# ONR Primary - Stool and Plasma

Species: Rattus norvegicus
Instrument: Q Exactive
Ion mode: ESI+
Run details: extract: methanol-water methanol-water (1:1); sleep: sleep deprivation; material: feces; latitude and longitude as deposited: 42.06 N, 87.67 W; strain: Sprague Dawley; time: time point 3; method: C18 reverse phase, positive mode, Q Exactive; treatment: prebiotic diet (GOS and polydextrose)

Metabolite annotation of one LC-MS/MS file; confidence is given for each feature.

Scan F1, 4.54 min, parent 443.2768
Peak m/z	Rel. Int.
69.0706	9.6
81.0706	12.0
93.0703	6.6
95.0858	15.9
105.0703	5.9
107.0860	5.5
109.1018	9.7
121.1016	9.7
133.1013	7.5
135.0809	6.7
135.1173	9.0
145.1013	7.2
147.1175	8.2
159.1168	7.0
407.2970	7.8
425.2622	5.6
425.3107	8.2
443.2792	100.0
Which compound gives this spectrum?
Tentative composition C27H39O5+. Confidence 0.89.
Assigned peaks: 443.2792 C27H39O5+ (precursor); 159.1168 C12H15+; 147.1175 C11H15+; 145.1013 C11H13+; 135.1173 C10H15+; 135.0809 C9H11O+; 133.1013 C10H13+; 121.1016 C9H13+; 109.1018 C8H13+; 107.0860 C8H11+; 105.0703 C8H9+; 95.0858 C7H11+; 93.0703 C7H9+; 81.0706 C6H9+; 69.0706 C5H9+

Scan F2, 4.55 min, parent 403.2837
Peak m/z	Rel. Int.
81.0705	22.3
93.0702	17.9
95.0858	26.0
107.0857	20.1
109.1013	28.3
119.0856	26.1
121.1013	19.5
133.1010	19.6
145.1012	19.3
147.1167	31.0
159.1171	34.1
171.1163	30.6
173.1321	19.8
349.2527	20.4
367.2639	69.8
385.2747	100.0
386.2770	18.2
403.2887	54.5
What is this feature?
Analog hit: 9-acetyl-17-hydroxy-10,14-dimethyl-20-oxahexacyclo[11.9.0.0<2,10>.0<4,9>.0<14, 19>.0<19,21>]docosane | CC(=O)C12CCCCC1CC1C3CC4OC45CC(O)CCC5(C)C3CCC12C | [M+H]+ | delta +15.9949 | +O. That gives C25H38O4 ([M+H]+). The link is tentative.
Assigned peaks: 403.2887 C25H39O4+ (precursor); 385.2747 C25H37O3+ (loss of H2O); 367.2639 C25H35O2+ (loss of 2 H2O); 349.2527 C25H33O+ (loss of 3 H2O); 173.1321 C13H17+; 171.1163 C13H15+; 159.1171 C12H15+; 147.1167 C11H15+; 145.1012 C11H13+; 133.1010 C10H13+; 121.1013 C9H13+; 119.0856 C9H11+; 109.1013 C8H13+; 107.0857 C8H11+; 95.0858 C7H11+; 93.0702 C7H9+; 81.0705 C6H9+

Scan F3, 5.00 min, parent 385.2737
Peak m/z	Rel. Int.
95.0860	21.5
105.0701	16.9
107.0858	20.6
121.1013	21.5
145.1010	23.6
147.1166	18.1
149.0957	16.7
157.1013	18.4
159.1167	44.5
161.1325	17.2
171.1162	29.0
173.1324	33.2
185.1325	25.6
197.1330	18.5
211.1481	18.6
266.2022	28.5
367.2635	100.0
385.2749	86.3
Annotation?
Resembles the [M+H-H2O]+ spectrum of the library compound (CC(CCC(=O)O)C1CCC2C3C(O)CC4CC(=O)CCC4(C)C3CCC12C, m/z 373.2737); the precursor differs by +C. That gives C25H37O3+. The formula is firmer than the structure.
Assigned peaks: 385.2749 C25H37O3+ (precursor); 367.2635 C25H35O2+ (loss of H2O); 266.2022 C20H26+•; 211.1481 C16H19+; 197.1330 C15H17+; 185.1325 C14H17+; 173.1324 C13H17+; 171.1162 C13H15+; 161.1325 C12H17+; 159.1167 C12H15+; 157.1013 C12H13+; 147.1166 C11H15+; 145.1010 C11H13+; 121.1013 C9H13+; 107.0858 C8H11+; 105.0701 C8H9+; 95.0860 C7H11+

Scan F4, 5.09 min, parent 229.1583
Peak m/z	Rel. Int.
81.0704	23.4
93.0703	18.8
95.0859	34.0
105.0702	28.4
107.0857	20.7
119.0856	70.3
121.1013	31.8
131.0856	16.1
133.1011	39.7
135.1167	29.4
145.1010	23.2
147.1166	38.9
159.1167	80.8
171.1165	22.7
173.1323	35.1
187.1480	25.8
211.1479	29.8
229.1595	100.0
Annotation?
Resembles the [M+H-H2O]+ spectrum of Sclareolide (CC1(C)CCCC2(C)C1CCC1(C)OC(=O)CC12, m/z 233.1900); the precursor differs by -H4. Ion formula C16H21O+. The scaffold is a hypothesis.
Assigned peaks: 229.1595 C16H21O+ (precursor); 211.1479 C16H19+ (loss of H2O); 187.1480 C14H19+ (loss of C2H2O); 173.1323 C13H17+ (loss of C3H4O); 171.1165 C13H15+ (loss of C3H6O); 159.1167 C12H15+ (loss of C4H6O); 147.1166 C11H15+ (loss of C5H6O); 145.1010 C11H13+ (loss of C5H8O); 135.1167 C10H15+ (loss of C6H6O); 133.1011 C10H13+ (loss of C6H8O); 131.0856 C10H11+ (loss of C6H10O); 121.1013 C9H13+; 119.0856 C9H11+; 107.0857 C8H11+; 105.0702 C8H9+; 95.0859 C7H11+; 93.0703 C7H9+; 81.0704 C6H9+

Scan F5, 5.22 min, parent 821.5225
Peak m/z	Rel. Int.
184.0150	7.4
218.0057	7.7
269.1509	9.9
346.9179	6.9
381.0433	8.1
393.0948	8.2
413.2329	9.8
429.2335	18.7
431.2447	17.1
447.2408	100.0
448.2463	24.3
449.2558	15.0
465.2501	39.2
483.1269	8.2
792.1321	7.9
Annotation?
Unknown.
